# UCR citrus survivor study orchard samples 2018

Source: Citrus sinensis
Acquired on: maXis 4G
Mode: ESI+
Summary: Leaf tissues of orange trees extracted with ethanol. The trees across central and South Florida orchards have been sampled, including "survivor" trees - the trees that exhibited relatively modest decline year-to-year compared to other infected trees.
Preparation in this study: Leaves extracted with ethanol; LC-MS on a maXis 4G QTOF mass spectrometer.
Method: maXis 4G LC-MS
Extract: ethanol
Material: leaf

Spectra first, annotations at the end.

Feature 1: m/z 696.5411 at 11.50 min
mz[245.2297]=9 | mz[250.2557]=17 | mz[262.2514]=100 = C18H32N+ | mz[263.2552]=30 | mz[280.2617]=19 = C18H34NO+ | mz[516.4763]=25 = C34H62NO2+ | mz[517.4893]=10 | mz[518.4948]=9 | mz[693.4568]=8 | mz[696.5378]=76 = precursor
Feature 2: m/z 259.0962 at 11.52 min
mz[201.0535]=4 = C12H9O3+ (loss of C3H6O) | mz[205.0502]=3 | mz[213.0533]=3 = C13H9O3+ (loss of C2H6O) | mz[217.0484]=3 = C12H9O4+ (loss of C3H6) | mz[227.0696]=9 = C14H11O3+ (loss of CH4O) | mz[229.0487]=21 = C13H9O4+ (loss of C2H6) | mz[230.0528]=3 | mz[243.0635]=3 = C14H11O4+ (loss of CH4) | mz[244.0734]=3 | mz[259.0964]=100 = precursor
Feature 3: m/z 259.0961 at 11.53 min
mz[189.0534]=3 = C11H9O3+ (loss of C4H6O) | mz[201.0535]=5 = C12H9O3+ (loss of C3H6O) | mz[205.0490]=3 = C11H9O4+ (loss of C4H6) | mz[213.0532]=3 = C13H9O3+ (loss of C2H6O) | mz[217.0479]=3 = C12H9O4+ (loss of C3H6) | mz[227.0690]=8 = C14H11O3+ (loss of CH4O) | mz[229.0487]=21 = C13H9O4+ (loss of C2H6) | mz[243.0648]=3 = C14H11O4+ (loss of CH4) | mz[244.0715]=3 = C14H12O4+• | mz[259.0963]=100 = precursor
Feature 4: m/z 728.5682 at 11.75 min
mz[264.2678]=13 = C18H34N+ | mz[276.2675]=100 = C19H34N+ | mz[277.2724]=20 | mz[294.2774]=13 = C19H36NO+ | mz[530.4924]=26 | mz[548.5042]=53 | mz[549.5100]=23 | mz[599.5035]=9 | mz[710.5565]=63 | mz[711.5600]=32 = C41H77NO8+•
Feature 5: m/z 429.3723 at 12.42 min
mz[149.0953]=6 = C10H13O+ | mz[165.0901]=39 = C10H13O2+ | mz[166.0849]=3 | mz[175.1104]=4 = C12H15O+ | mz[177.0909]=8 = C11H13O2+ | mz[191.1055]=7 = C12H15O2+ | mz[205.1214]=7 = C13H17O2+ | mz[411.3648]=3 | mz[427.2212]=5 | mz[429.3728]=100 = precursor
Feature 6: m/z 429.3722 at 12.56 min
mz[163.1104]=11 = C11H15O+ | mz[165.0897]=48 = C10H13O2+ | mz[166.0953]=8 | mz[177.0901]=7 = C11H13O2+ | mz[191.1044]=11 | mz[205.1245]=8 | mz[233.1508]=4 | mz[239.0889]=5 | mz[427.2219]=9 | mz[429.3710]=100 = precursor
Feature 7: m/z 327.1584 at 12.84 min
mz[211.0751]=4 = C14H11O2+ | mz[227.0704]=4 | mz[239.0700]=14 | mz[241.0476]=6 = C14H9O4+ (loss of C6H14) | mz[255.0629]=4 = C15H11O4+ (loss of C5H12) | mz[259.0965]=4 | mz[271.0959]=16 = C16H15O4+ (loss of C4H8) | mz[285.1116]=13 = C17H17O4+ (loss of C3H6) | mz[297.1114]=9 = C18H17O4+ (loss of C2H6) | mz[327.1590]=100 = precursor
Feature 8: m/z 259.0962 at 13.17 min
mz[201.0536]=4 = C12H9O3+ (loss of C3H6O) | mz[205.0481]=3 = C11H9O4+ (loss of C4H6) | mz[213.0540]=3 = C13H9O3+ (loss of C2H6O) | mz[217.0492]=2 = C12H9O4+ (loss of C3H6) | mz[227.0698]=7 = C14H11O3+ (loss of CH4O) | mz[229.0490]=20 = C13H9O4+ (loss of C2H6) | mz[230.0529]=3 | mz[243.0653]=4 | mz[244.0718]=3 = C14H12O4+• | mz[259.0965]=100 = precursor
Feature 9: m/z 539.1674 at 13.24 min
mz[123.0398]=3 | mz[237.1095]=5 | mz[280.1313]=4 | mz[281.0784]=100 = C17H13O4+ | mz[282.0825]=18 | mz[282.2737]=6 | mz[299.0892]=22 = C17H15O5+ | mz[300.0909]=4 | mz[537.2680]=8 | mz[537.5381]=5
Feature 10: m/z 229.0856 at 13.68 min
mz[131.0484]=2 = C9H7O+ (loss of C5H6O2) | mz[155.0830]=2 | mz[159.0433]=2 = C10H7O2+ (loss of C4H6O) | mz[175.0385]=5 = C10H7O3+ (loss of C4H6) | mz[185.0580]=2 = C12H9O2+ (loss of C2H4O) | mz[187.0388]=2 | mz[211.0741]=2 = C14H11O2+ (loss of H2O) | mz[213.0535]=11 = C13H9O3+ (loss of CH4) | mz[214.0613]=6 = C13H10O3+• | mz[229.0862]=100 = precursor
Feature 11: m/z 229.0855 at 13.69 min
mz[158.0719]=2 = C11H10O+• | mz[159.0432]=2 = C10H7O2+ (loss of C4H6O) | mz[171.0441]=2 = C11H7O2+ (loss of C3H6O) | mz[175.0380]=6 = C10H7O3+ (loss of C4H6) | mz[185.0591]=3 = C12H9O2+ (loss of C2H4O) | mz[201.0556]=2 | mz[211.0737]=3 = C14H11O2+ (loss of H2O) | mz[213.0542]=10 = C13H9O3+ (loss of CH4) | mz[214.0605]=7 = C13H10O3+• | mz[229.0851]=100 = precursor
Feature 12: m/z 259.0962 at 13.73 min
mz[201.0538]=5 = C12H9O3+ (loss of C3H6O) | mz[205.0496]=3 | mz[213.0527]=2 = C13H9O3+ (loss of C2H6O) | mz[217.0475]=3 = C12H9O4+ (loss of C3H6) | mz[227.0706]=11 | mz[229.0488]=25 = C13H9O4+ (loss of C2H6) | mz[230.0503]=2 | mz[243.0650]=7 | mz[244.0705]=4 | mz[259.0959]=100 = precursor
Feature 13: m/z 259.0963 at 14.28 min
mz[189.0535]=4 = C11H9O3+ (loss of C4H6O) | mz[201.0525]=3 | mz[205.0503]=5 | mz[213.0528]=4 = C13H9O3+ (loss of C2H6O) | mz[227.0702]=8 | mz[229.0488]=18 = C13H9O4+ (loss of C2H6) | mz[230.0556]=2 = C13H10O4+• | mz[243.0656]=4 | mz[244.0709]=5 = C14H12O4+• | mz[259.0962]=100 = precursor
Feature 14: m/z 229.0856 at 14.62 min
mz[159.0424]=3 = C10H7O2+ (loss of C4H6O) | mz[163.9650]=2 | mz[175.0381]=7 = C10H7O3+ (loss of C4H6) | mz[185.0582]=3 = C12H9O2+ (loss of C2H4O) | mz[187.0392]=3 | mz[201.0573]=2 | mz[211.0748]=2 = C14H11O2+ (loss of H2O) | mz[213.0534]=13 = C13H9O3+ (loss of CH4) | mz[214.0591]=6 | mz[229.0860]=100 = precursor
Feature 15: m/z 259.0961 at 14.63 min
mz[189.0546]=3 = C11H9O3+ (loss of C4H6O) | mz[201.0542]=5 = C12H9O3+ (loss of C3H6O) | mz[213.0527]=3 = C13H9O3+ (loss of C2H6O) | mz[217.0477]=4 = C12H9O4+ (loss of C3H6) | mz[227.0693]=11 = C14H11O3+ (loss of CH4O) | mz[229.0488]=31 = C13H9O4+ (loss of C2H6) | mz[230.0523]=5 | mz[243.0653]=10 | mz[244.0707]=6 = C14H12O4+• | mz[259.0962]=100 = precursor
Feature 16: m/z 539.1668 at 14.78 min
mz[213.0531]=2 | mz[281.0773]=100 = C15H14NaO4+ | mz[282.0814]=15 | mz[283.0816]=5 | mz[299.0896]=12 = C17H15O5+ | mz[300.0940]=3 | mz[330.1133]=3 | mz[331.0566]=3 | mz[386.0994]=3 | mz[426.1393]=3
Feature 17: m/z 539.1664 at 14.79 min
mz[243.0635]=3 | mz[281.0779]=100 = C15H14NaO4+ | mz[282.0807]=20 | mz[299.0869]=23 = C15H16NaO5+ | mz[300.0912]=3 | mz[303.0584]=2 | mz[330.1075]=3 | mz[331.0502]=3 | mz[349.0518]=2 | mz[426.1387]=8
Feature 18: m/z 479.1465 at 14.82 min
mz[229.0835]=6 | mz[251.0673]=100 = C14H12NaO3+ | mz[252.0699]=15 | mz[257.0627]=3 | mz[266.0702]=4 | mz[269.0392]=3 | mz[269.0791]=12 = C16H13O4+ | mz[270.0790]=5 | mz[371.1014]=4 = C25H16NaO2+ | mz[372.1063]=4
Feature 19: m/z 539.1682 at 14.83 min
mz[281.0794]=100 = C17H13O4+ | mz[282.0814]=14 | mz[283.0883]=3 | mz[299.0886]=19 | mz[300.0941]=4 | mz[330.1099]=2 | mz[401.1203]=2
Feature 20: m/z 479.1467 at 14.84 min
mz[213.0578]=2 | mz[243.0653]=3 | mz[251.0681]=100 = C16H11O3+ | mz[252.0727]=16 | mz[258.0823]=3 | mz[266.0718]=6 | mz[269.0796]=16 = C16H13O4+ | mz[363.1055]=2 | mz[371.1068]=10 | mz[372.1055]=3
Feature 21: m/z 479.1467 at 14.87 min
mz[229.0854]=2 | mz[251.0679]=100 = C16H11O3+ | mz[252.0712]=17 | mz[266.0693]=3 | mz[269.0794]=24 = C16H13O4+ | mz[270.0755]=4 | mz[275.0802]=2 | mz[347.0225]=3 | mz[371.1049]=8 = C27H15O2+ | mz[372.1066]=2

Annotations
1 (696.5411): Likely formula C40H73NO8 ([M+H]+, ion C40H74NO8+). Likely class: Sphingolipids.
2 (259.0962): Composition C15H15O4+; not identified further. Likely class: Coumarins and derivatives.
3 (259.0961): Composition C15H15O4+; not identified further. Likely class: Coumarins and derivatives.
4 (728.5682): [M+H]+ of HexCer 35:2;O3, C41H77NO9.
5 (429.3723): Composition C29H49O2+; not identified further. Likely class: Prenol lipids.
Structure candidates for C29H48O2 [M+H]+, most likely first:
Cc1c(C)c2c(c(C)c1O)CCC(C)(C=CCC(C)CCCC(C)CCCC(C)C)O2 (0.26)
not listed (0.74)
6 (429.3722): Composition C29H49O2+; not identified further.
7 (327.1584): Likely formula C20H22O4 ([M+H]+, ion C20H23O4+).
Structure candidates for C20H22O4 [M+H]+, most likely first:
Dentatin, C=CC(C)(C)c1c2c(c(OC)c3ccc(=O)oc13)C=CC(C)(C)O2 (0.29)
C=CC(C)(C)c1c(OC)c2c(c3ccc(=O)oc13)OC(C)(C)C=C2 (0.17)
not listed (0.54)
8 (259.0962): Likely formula C15H14O4 ([M+H]+, ion C15H15O4+). Likely class: Coumarins and derivatives.
Structure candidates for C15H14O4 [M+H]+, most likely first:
Xanthoxyletin, COc1c2c(cc3oc(=O)ccc13)OC(C)(C)C=C2 (0.24)
5-Methoxyseselin, COc1cc2c(c3oc(=O)ccc13)C=CC(C)(C)O2 (0.07)
not listed (0.69)
9 (539.1674): Composition C30H28NaO8+; not identified further.
10 (229.0856): C14H12O3, [M+H]+: Xanthyletin or an isomer (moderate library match). CC1(C)C=Cc2cc3ccc(=O)oc3cc2O1. Compound class: Phenylpropanoids and polyketides / Coumarins and derivatives.
11 (229.0855): Composition C14H13O3+; not identified further.
12 (259.0962): Likely formula C15H14O4 ([M+H]+, ion C15H15O4+). Likely class: Coumarins and derivatives.
Structure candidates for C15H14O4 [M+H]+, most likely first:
Xanthoxyletin, COc1c2c(cc3oc(=O)ccc13)OC(C)(C)C=C2 (0.24)
5-Methoxyseselin, COc1cc2c(c3oc(=O)ccc13)C=CC(C)(C)O2 (0.07)
not listed (0.69)
13 (259.0963): Likely formula C15H14O4 ([M+H]+, ion C15H15O4+). Likely class: Coumarins and derivatives.
Structure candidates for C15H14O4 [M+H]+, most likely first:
Xanthoxyletin, COc1c2c(cc3oc(=O)ccc13)OC(C)(C)C=C2 (0.24)
5-Methoxyseselin, COc1cc2c(c3oc(=O)ccc13)C=CC(C)(C)O2 (0.07)
not listed (0.69)
14 (229.0856): Likely formula C14H12O3 ([M+H]+, ion C14H13O3+).
Structure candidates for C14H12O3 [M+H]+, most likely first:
Seselin, CC1(C)C=Cc2c(ccc3ccc(=O)oc23)O1 (0.19)
Xanthyletin, CC1(C)C=Cc2cc3ccc(=O)oc3cc2O1 (0.11)
not listed (0.70)
15 (259.0961): Likely formula C15H14O4 ([M+H]+, ion C15H15O4+). Likely class: Coumarins and derivatives.
Structure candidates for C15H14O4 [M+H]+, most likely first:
Xanthoxyletin, COc1c2c(cc3oc(=O)ccc13)OC(C)(C)C=C2 (0.24)
5-Methoxyseselin, COc1cc2c(c3oc(=O)ccc13)C=CC(C)(C)O2 (0.07)
not listed (0.69)
16 (539.1668): Composition C30H28NaO8+; not identified further.
17 (539.1664): Composition C30H28NaO8+; not identified further.
18 (479.1465): Composition C28H24NaO6+; not identified further. Likely class: Coumarins and derivatives.
19 (539.1682): Composition C30H28NaO8+; not identified further.
20 (479.1467): Composition C28H24NaO6+; not identified further.
21 (479.1467): Composition C28H24NaO6+; not identified further. Likely class: Coumarins and derivatives.
